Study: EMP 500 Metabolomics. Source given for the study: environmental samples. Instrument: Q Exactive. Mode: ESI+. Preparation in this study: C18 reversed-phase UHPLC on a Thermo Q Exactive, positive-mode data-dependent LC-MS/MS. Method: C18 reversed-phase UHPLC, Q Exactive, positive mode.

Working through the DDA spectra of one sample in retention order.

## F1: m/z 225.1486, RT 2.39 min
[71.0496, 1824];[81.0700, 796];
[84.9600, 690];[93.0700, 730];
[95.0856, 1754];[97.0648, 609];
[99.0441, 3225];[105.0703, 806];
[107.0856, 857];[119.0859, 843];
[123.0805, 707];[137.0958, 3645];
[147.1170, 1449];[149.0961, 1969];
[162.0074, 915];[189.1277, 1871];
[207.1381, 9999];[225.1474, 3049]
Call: C13H21O3+; most likely C13H20O3 as [M+H]+. No structure assigned.
Peak assignments: m/z 225.1474 C13H21O3+ (precursor); m/z 207.1381 C13H19O2+ (H2O lost); m/z 189.1277 C13H17O+ (2 H2O lost); m/z 149.0961 C10H13O+ (C3H8O2 lost); m/z 147.1170 C11H15+ (C2H6O3 lost); m/z 137.0958 C9H13O+ (C4H8O2 lost); m/z 123.0805 C8H11O+ (C5H10O2 lost); m/z 119.0859 C9H11+ (C4H10O3 lost); m/z 107.0856 C8H11+ (C5H10O3 lost); m/z 105.0703 C8H9+ (C5H12O3 lost); m/z 99.0441 C5H7O2+ (C8H14O lost); m/z 97.0648 C6H9O+ (C7H12O2 lost); m/z 95.0856 C7H11+ (C6H10O3 lost); m/z 93.0700 C7H9+ (C6H12O3 lost); m/z 81.0700 C6H9+ (C7H12O3 lost); m/z 71.0496 C4H7O+ (C9H14O2 lost)

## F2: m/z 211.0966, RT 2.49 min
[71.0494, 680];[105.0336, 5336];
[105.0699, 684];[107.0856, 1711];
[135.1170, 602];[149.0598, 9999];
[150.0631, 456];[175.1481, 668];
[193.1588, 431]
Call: C11H15O4+; most likely C11H14O4 as [M+H]+. No structure assigned. Class: Benzene and substituted derivatives.
Candidates for C11H14O4 [M+H]+, with the chance of each: 2-(2-Hydroxyethoxy)ethyl benzoate, O=C(OCCOCCO)c1ccccc1, p=37%; something else, p=63%
Peak assignments: m/z 149.0598 C9H9O2+ (C2H6O2 lost); m/z 107.0856 C8H11+ (C3H4O4 lost); m/z 105.0699 C8H9+ (C3H6O4 lost); m/z 105.0336 C7H5O+ (C4H10O3 lost); m/z 71.0494 C4H7O+ (C7H8O3 lost)

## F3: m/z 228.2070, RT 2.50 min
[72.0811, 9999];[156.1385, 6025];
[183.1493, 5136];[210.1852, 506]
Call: The ion is C12H26N3O+.
Peak assignments: m/z 183.1493 C10H19N2O+ (C2H7N lost); m/z 156.1385 C9H18NO+ (C3H8N2 lost); m/z 72.0811 C4H10N+ (C8H16N2O lost)

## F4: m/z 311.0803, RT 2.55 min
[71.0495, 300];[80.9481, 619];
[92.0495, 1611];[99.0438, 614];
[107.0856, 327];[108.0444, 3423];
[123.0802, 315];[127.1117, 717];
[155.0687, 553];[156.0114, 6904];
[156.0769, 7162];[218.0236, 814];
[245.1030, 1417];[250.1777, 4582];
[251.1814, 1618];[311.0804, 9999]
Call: [M+H]+ of C12H14N4O4S: Sulfadimethoxine, COc1cc(NS(=O)(=O)c2ccc(N)cc2)nc(OC)n1, or an isomer much like it. Class: Benzene and substituted derivatives.
Candidates for C12H14N4O4S [M+H]+, with the chance of each: Sulfadimethoxine, COc1cc(NS(=O)(=O)c2ccc(N)cc2)nc(OC)n1, p=39%; sulphamoprine, COc1cc(OC)nc(NS(=O)(=O)c2ccc(N)cc2)n1, p=15%; Sulfadoxine, COc1ncnc(NS(=O)(=O)c2ccc(N)cc2)c1OC, p=8%; something else, p=38%
Peak assignments: m/z 311.0804 C12H15N4O4S+ (precursor); m/z 245.1030 C12H13N4O2+ (H2O2S lost); m/z 218.0236 C6H8N3O4S+ (C6H7N lost); m/z 156.0769 C6H10N3O2+ (C6H5NO2S lost); m/z 156.0114 C6H6NO2S+ (C6H9N3O2 lost); m/z 123.0802 C8H11O+ (C4H4N4O3S lost); m/z 108.0444 C6H6NO+; m/z 107.0856 C8H11+; m/z 99.0438 C5H7O2+; m/z 92.0495 C6H6N+; m/z 71.0495 C4H7O+

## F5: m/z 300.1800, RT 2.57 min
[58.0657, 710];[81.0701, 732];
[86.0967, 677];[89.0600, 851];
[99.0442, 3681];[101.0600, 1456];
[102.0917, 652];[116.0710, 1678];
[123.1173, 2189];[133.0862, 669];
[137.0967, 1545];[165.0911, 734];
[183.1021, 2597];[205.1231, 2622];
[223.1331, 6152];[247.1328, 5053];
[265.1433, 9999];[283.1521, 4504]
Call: The ion is C15H26NO5+.
Peak assignments: m/z 265.1433 C15H21O4+ (H2O + NH3 lost); m/z 247.1328 C15H19O3+ (2 H2O + NH3 lost); m/z 223.1331 C13H19O3+ (C2H7NO2 lost); m/z 205.1231 C13H17O2+ (C2H9NO3 lost); m/z 183.1021 C10H15O3+ (C5H11NO2 lost); m/z 165.0911 C10H13O2+ (C5H13NO3 lost); m/z 137.0967 C9H13O+ (C6H13NO4 lost); m/z 133.0862 C6H13O3+ (C9H13NO2 lost); m/z 123.1173 C9H15+ (C6H11NO5 lost); m/z 101.0600 C5H9O2+ (C10H17NO3 lost); m/z 99.0442 C5H7O2+; m/z 89.0600 C4H9O2+; m/z 81.0701 C6H9+

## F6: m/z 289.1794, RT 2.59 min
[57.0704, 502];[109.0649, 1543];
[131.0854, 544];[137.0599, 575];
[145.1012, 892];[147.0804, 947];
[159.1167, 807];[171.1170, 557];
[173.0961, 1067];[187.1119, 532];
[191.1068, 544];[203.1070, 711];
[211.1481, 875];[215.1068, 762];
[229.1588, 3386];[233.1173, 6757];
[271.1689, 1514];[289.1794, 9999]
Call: The ion is C18H25O3+.
Peak assignments: m/z 289.1794 C18H25O3+ (precursor); m/z 271.1689 C18H23O2+ (H2O lost); m/z 233.1173 C14H17O3+ (C4H8 lost); m/z 229.1588 C16H21O+ (C2H4O2 lost); m/z 215.1068 C14H15O2+ (C4H10O lost); m/z 211.1481 C16H19+ (C2H6O3 lost); m/z 203.1070 C13H15O2+ (C5H10O lost); m/z 191.1068 C12H15O2+ (C6H10O lost); m/z 187.1119 C13H15O+ (C5H10O2 lost); m/z 173.0961 C12H13O+ (C6H12O2 lost); m/z 171.1170 C13H15+ (C5H10O3 lost); m/z 159.1167 C12H15+ (C6H10O3 lost); m/z 147.0804 C10H11O+ (C8H14O2 lost); m/z 145.1012 C11H13+ (C7H12O3 lost); m/z 137.0599 C8H9O2+ (C10H16O lost); m/z 131.0854 C10H11+ (C8H14O3 lost); m/z 109.0649 C7H9O+ (C11H16O2 lost); m/z 57.0704 C4H9+

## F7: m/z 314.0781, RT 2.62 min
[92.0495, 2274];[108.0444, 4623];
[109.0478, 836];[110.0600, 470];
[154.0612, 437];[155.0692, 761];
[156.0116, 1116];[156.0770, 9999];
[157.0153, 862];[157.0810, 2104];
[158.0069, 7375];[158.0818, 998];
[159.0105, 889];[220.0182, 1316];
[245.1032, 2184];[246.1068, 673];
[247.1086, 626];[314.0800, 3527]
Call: No annotation.

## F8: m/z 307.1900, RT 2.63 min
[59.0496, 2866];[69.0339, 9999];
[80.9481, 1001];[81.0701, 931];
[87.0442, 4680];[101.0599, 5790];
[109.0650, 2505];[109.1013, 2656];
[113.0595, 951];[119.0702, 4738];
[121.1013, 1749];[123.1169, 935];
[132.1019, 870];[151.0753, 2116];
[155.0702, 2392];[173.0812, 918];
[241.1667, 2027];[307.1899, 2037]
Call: The ion is C18H27O4+.
Peak assignments: m/z 307.1899 C18H27O4+ (precursor); m/z 173.0812 C8H13O4+ (C10H14 lost); m/z 155.0702 C8H11O3+ (C10H16O lost); m/z 151.0753 C9H11O2+ (C9H16O2 lost); m/z 123.1169 C9H15+ (C9H12O4 lost); m/z 121.1013 C9H13+ (C9H14O4 lost); m/z 119.0702 C5H11O3+ (C13H16O lost); m/z 113.0595 C6H9O2+ (C12H18O2 lost); m/z 109.1013 C8H13+ (C10H14O4 lost); m/z 109.0650 C7H9O+ (C11H18O3 lost); m/z 101.0599 C5H9O2+; m/z 87.0442 C4H7O2+; m/z 81.0701 C6H9+; m/z 69.0339 C4H5O+; m/z 59.0496 C3H7O+

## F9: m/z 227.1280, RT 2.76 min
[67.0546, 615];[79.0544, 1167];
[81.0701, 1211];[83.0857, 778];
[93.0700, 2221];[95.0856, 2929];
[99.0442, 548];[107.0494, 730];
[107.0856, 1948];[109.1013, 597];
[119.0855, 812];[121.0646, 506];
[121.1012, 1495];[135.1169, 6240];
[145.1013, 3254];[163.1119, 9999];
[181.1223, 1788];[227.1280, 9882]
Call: The ion is C12H19O4+.
Peak assignments: m/z 227.1280 C12H19O4+ (precursor); m/z 181.1223 C11H17O2+ (CH2O2 lost); m/z 163.1119 C11H15O+ (CH2O2 + H2O lost); m/z 145.1013 C11H13+ (CH6O4 lost); m/z 135.1169 C10H15+ (C2H4O4 lost); m/z 121.1012 C9H13+ (C3H6O4 lost); m/z 121.0646 C8H9O+ (C4H10O3 lost); m/z 119.0855 C9H11+ (C3H8O4 lost); m/z 109.1013 C8H13+ (C4H6O4 lost); m/z 107.0856 C8H11+ (C4H8O4 lost); m/z 107.0494 C7H7O+ (C5H12O3 lost); m/z 99.0442 C5H7O2+ (C7H12O2 lost); m/z 95.0856 C7H11+ (C5H8O4 lost); m/z 93.0700 C7H9+ (C5H10O4 lost); m/z 83.0857 C6H11+ (C6H8O4 lost); m/z 81.0701 C6H9+ (C6H10O4 lost); m/z 79.0544 C6H7+ (C6H12O4 lost); m/z 67.0546 C5H7+ (C7H12O4 lost)

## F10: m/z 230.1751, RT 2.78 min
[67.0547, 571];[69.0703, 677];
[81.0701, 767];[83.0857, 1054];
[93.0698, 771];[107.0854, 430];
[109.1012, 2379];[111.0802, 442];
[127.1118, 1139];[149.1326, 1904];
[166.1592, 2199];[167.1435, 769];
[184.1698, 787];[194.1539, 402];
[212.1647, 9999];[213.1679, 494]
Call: The ion is C12H24NO3+.
Peak assignments: m/z 212.1647 C12H22NO2+ (H2O lost); m/z 194.1539 C12H20NO+ (2 H2O lost); m/z 184.1698 C11H22NO+ (CH2O2 lost); m/z 167.1435 C11H19O+ (CH5NO2 lost); m/z 166.1592 C11H20N+ (CH2O2 + H2O lost); m/z 149.1326 C11H17+ (CH7NO3 lost); m/z 127.1118 C8H15O+ (C4H9NO2 lost); m/z 111.0802 C7H11O+ (C5H13NO2 lost); m/z 109.1012 C8H13+ (C4H11NO3 lost); m/z 107.0854 C8H11+ (C4H13NO3 lost); m/z 93.0698 C7H9+ (C5H15NO3 lost); m/z 83.0857 C6H11+ (C6H13NO3 lost); m/z 81.0701 C6H9+ (C6H15NO3 lost); m/z 69.0703 C5H9+ (C7H15NO3 lost); m/z 67.0547 C5H7+ (C7H17NO3 lost)

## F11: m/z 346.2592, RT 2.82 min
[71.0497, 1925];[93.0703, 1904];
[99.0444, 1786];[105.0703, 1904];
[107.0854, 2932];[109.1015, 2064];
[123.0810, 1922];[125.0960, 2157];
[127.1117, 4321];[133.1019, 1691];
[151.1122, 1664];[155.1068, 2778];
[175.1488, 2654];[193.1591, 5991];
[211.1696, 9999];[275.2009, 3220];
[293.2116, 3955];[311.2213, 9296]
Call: C18H36NO5+; most likely C18H32O5 as [M+NH4]+. No structure assigned.
Peak assignments: m/z 311.2213 C18H31O4+ (H2O + NH3 lost); m/z 293.2116 C18H29O3+ (2 H2O + NH3 lost); m/z 275.2009 C18H27O2+ (H9NO3 lost); m/z 211.1696 C13H23O2+ (C5H13NO3 lost); m/z 175.1488 C13H19+ (C5H17NO5 lost); m/z 155.1068 C9H15O2+ (C9H21NO3 lost); m/z 151.1122 C10H15O+ (C8H21NO4 lost); m/z 133.1019 C10H13+; m/z 127.1117 C8H15O+; m/z 125.0960 C8H13O+; m/z 123.0810 C8H11O+; m/z 109.1015 C8H13+; m/z 107.0854 C8H11+; m/z 105.0703 C8H9+; m/z 99.0444 C5H7O2+; m/z 93.0703 C7H9+; m/z 71.0497 C4H7O+

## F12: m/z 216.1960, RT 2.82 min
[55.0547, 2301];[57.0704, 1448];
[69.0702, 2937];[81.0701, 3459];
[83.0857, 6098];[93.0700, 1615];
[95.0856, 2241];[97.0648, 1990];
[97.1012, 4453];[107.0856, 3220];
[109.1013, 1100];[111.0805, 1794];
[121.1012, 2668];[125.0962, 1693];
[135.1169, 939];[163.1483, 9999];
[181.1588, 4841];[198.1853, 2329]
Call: The ion is C12H26NO2+. Class: Fatty Acyls.
Peak assignments: m/z 198.1853 C12H24NO+ (H2O lost); m/z 181.1588 C12H21O+ (H2O + NH3 lost); m/z 163.1483 C12H19+ (2 H2O + NH3 lost); m/z 135.1169 C10H15+ (C2H11NO2 lost); m/z 121.1012 C9H13+ (C3H13NO2 lost); m/z 111.0805 C7H11O+ (C5H15NO lost); m/z 109.1013 C8H13+ (C4H13NO2 lost); m/z 107.0856 C8H11+ (C4H15NO2 lost); m/z 97.1012 C7H13+ (C5H13NO2 lost); m/z 97.0648 C6H9O+ (C6H17NO lost); m/z 95.0856 C7H11+ (C5H15NO2 lost); m/z 93.0700 C7H9+ (C5H17NO2 lost); m/z 83.0857 C6H11+ (C6H15NO2 lost); m/z 81.0701 C6H9+ (C6H17NO2 lost); m/z 69.0702 C5H9+ (C7H17NO2 lost); m/z 57.0704 C4H9+ (C8H17NO2 lost); m/z 55.0547 C4H7+ (C8H19NO2 lost)

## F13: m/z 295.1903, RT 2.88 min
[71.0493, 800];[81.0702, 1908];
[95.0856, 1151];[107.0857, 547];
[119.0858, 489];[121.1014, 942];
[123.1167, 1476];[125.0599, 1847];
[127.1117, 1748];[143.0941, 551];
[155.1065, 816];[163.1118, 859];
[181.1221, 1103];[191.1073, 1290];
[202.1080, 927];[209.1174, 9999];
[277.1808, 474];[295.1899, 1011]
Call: The ion is C17H27O4+.
Peak assignments: m/z 295.1899 C17H27O4+ (precursor); m/z 277.1808 C17H25O3+ (H2O lost); m/z 209.1174 C12H17O3+ (C5H10O lost); m/z 191.1073 C12H15O2+ (C5H12O2 lost); m/z 181.1221 C11H17O2+ (C6H10O2 lost); m/z 163.1118 C11H15O+ (C6H12O3 lost); m/z 155.1065 C9H15O2+ (C8H12O2 lost); m/z 127.1117 C8H15O+ (C9H12O3 lost); m/z 125.0599 C7H9O2+ (C10H18O2 lost); m/z 123.1167 C9H15+ (C8H12O4 lost); m/z 121.1014 C9H13+ (C8H14O4 lost); m/z 119.0858 C9H11+ (C8H16O4 lost); m/z 107.0857 C8H11+ (C9H16O4 lost); m/z 95.0856 C7H11+; m/z 81.0702 C6H9+; m/z 71.0493 C4H7O+

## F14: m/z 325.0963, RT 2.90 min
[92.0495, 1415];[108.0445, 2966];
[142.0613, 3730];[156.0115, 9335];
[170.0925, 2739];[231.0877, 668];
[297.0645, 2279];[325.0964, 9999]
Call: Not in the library, but it fragments like sulfacytine (CCn1ccc(NS(=O)(=O)c2ccc(N)cc2)nc1=O) offset by +30.0106 = +CH2O. Likely C13H16N4O4S, observed as [M+H]+. The scaffold is a hypothesis.
Peak assignments: m/z 325.0964 C13H17N4O4S+ (precursor); m/z 170.0925 C7H12N3O2+ (C6H5NO2S lost); m/z 156.0115 C6H6NO2S+ (C7H11N3O2 lost); m/z 142.0613 C5H8N3O2+ (C8H9NO2S lost); m/z 108.0445 C6H6NO+; m/z 92.0495 C6H6N+

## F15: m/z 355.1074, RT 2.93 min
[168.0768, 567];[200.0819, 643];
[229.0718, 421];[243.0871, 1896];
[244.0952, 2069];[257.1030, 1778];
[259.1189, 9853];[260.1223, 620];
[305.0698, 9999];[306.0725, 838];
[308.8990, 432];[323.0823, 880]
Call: C14H19N4O5S+; most likely C14H18N4O5S as [M+H]+. No structure assigned.
Peak assignments: m/z 323.0823 C13H15N4O4S+ (CH4O lost); m/z 305.0698 C13H13N4O3S+ (CH6O2 lost); m/z 259.1189 C13H15N4O2+ (CH4O3S lost); m/z 257.1030 C13H13N4O2+ (CH6O3S lost); m/z 244.0952 C12H12N4O2+•; m/z 243.0871 C12H11N4O2+ (C2H8O3S lost); m/z 229.0718 C11H9N4O2+ (C3H10O3S lost); m/z 200.0819 C11H10N3O+ (C3H9NO4S lost); m/z 168.0768 C7H10N3O2+ (C7H9NO3S lost)

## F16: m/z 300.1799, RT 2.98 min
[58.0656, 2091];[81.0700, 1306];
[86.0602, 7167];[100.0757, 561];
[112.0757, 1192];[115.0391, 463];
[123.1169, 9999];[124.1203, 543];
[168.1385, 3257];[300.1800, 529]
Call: The ion is C15H26NO5+.
Peak assignments: m/z 300.1800 C15H26NO5+ (precursor); m/z 168.1385 C10H18NO+ (C5H8O4 lost); m/z 123.1169 C9H15+ (C6H11NO5 lost); m/z 115.0391 C5H7O3+ (C10H19NO2 lost); m/z 112.0757 C6H10NO+ (C9H16O4 lost); m/z 100.0757 C5H10NO+; m/z 86.0602 C4H8NO+; m/z 81.0700 C6H9+; m/z 58.0656 C3H8N+

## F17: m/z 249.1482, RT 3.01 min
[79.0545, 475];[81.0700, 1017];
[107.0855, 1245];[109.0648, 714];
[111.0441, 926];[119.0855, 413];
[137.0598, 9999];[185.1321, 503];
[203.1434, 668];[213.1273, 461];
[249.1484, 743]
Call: The ion is C15H21O3+.
Peak assignments: m/z 249.1484 C15H21O3+ (precursor); m/z 213.1273 C15H17O+ (2 H2O lost); m/z 203.1434 C14H19O+ (CH2O2 lost); m/z 185.1321 C14H17+ (CH2O2 + H2O lost); m/z 137.0598 C8H9O2+ (C7H12O lost); m/z 119.0855 C9H11+ (C6H10O3 lost); m/z 111.0441 C6H7O2+ (C9H14O lost); m/z 109.0648 C7H9O+ (C8H12O2 lost); m/z 107.0855 C8H11+ (C7H10O3 lost); m/z 81.0700 C6H9+ (C9H12O3 lost); m/z 79.0545 C6H7+ (C9H14O3 lost)

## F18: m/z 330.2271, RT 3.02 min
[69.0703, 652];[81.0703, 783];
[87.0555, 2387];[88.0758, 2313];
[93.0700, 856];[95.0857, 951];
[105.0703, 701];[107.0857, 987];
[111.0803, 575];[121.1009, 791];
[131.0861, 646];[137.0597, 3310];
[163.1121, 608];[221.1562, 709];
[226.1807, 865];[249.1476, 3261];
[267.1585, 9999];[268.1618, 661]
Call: The ion is C17H32NO5+.
Peak assignments: m/z 267.1585 C15H23O4+ (C2H9NO lost); m/z 249.1476 C15H21O3+ (C2H11NO2 lost); m/z 226.1807 C13H24NO2+ (C4H8O3 lost); m/z 163.1121 C11H15O+ (C6H17NO4 lost); m/z 137.0597 C8H9O2+ (C9H23NO3 lost); m/z 131.0861 C10H11+ (C7H21NO5 lost); m/z 121.1009 C9H13+; m/z 111.0803 C7H11O+; m/z 107.0857 C8H11+; m/z 105.0703 C8H9+; m/z 95.0857 C7H11+; m/z 93.0700 C7H9+; m/z 81.0703 C6H9+; m/z 69.0703 C5H9+

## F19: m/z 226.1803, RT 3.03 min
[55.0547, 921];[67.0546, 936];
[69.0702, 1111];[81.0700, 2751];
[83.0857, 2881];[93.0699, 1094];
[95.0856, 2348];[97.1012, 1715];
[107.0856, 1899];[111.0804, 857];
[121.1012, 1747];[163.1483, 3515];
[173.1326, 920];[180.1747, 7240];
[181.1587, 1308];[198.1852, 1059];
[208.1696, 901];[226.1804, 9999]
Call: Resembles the [M+H-H2O]+ spectrum of FA 13:1;O2 (m/z 227.1642); the precursor differs by +HN -O. That gives C13H24NO2+. Most simply O replaced by NH (such as acid to amide), position undetermined. The scaffold is a hypothesis.
Peak assignments: m/z 226.1804 C13H24NO2+ (precursor); m/z 181.1587 C12H21O+ (CH3NO lost); m/z 180.1747 C12H22N+ (CH2O2 lost); m/z 163.1483 C12H19+ (CH5NO2 lost); m/z 121.1012 C9H13+ (C4H11NO2 lost); m/z 111.0804 C7H11O+ (C6H13NO lost); m/z 107.0856 C8H11+ (C5H13NO2 lost); m/z 97.1012 C7H13+ (C6H11NO2 lost); m/z 95.0856 C7H11+ (C6H13NO2 lost); m/z 93.0699 C7H9+ (C6H15NO2 lost); m/z 83.0857 C6H11+ (C7H13NO2 lost); m/z 81.0700 C6H9+ (C7H15NO2 lost); m/z 69.0702 C5H9+ (C8H15NO2 lost); m/z 67.0546 C5H7+ (C8H17NO2 lost); m/z 55.0547 C4H7+ (C9H17NO2 lost)

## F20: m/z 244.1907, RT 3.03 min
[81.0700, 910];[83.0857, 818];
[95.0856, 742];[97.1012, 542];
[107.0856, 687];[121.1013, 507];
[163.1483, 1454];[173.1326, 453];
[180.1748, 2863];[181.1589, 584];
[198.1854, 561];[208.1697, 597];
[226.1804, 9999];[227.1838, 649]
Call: C13H26NO3+; most likely C13H25NO3 as [M+H]+. No structure assigned. Class: Fatty Acyls.
Candidates for C13H25NO3 [M+H]+, with the chance of each: 13-amino-13-oxotridecanoic acid, NC(=O)CCCCCCCCCCCC(=O)O (in silico), p=21%; something else, p=79%
Peak assignments: m/z 226.1804 C13H24NO2+ (H2O lost); m/z 208.1697 C13H22NO+ (2 H2O lost); m/z 198.1854 C12H24NO+ (CH2O2 lost); m/z 181.1589 C12H21O+ (CH5NO2 lost); m/z 180.1748 C12H22N+ (CH2O2 + H2O lost); m/z 173.1326 C13H17+ (H9NO3 lost); m/z 163.1483 C12H19+ (CH7NO3 lost); m/z 121.1013 C9H13+ (C4H13NO3 lost); m/z 107.0856 C8H11+ (C5H15NO3 lost); m/z 97.1012 C7H13+ (C6H13NO3 lost); m/z 95.0856 C7H11+ (C6H15NO3 lost); m/z 83.0857 C6H11+ (C7H15NO3 lost); m/z 81.0700 C6H9+ (C7H17NO3 lost)
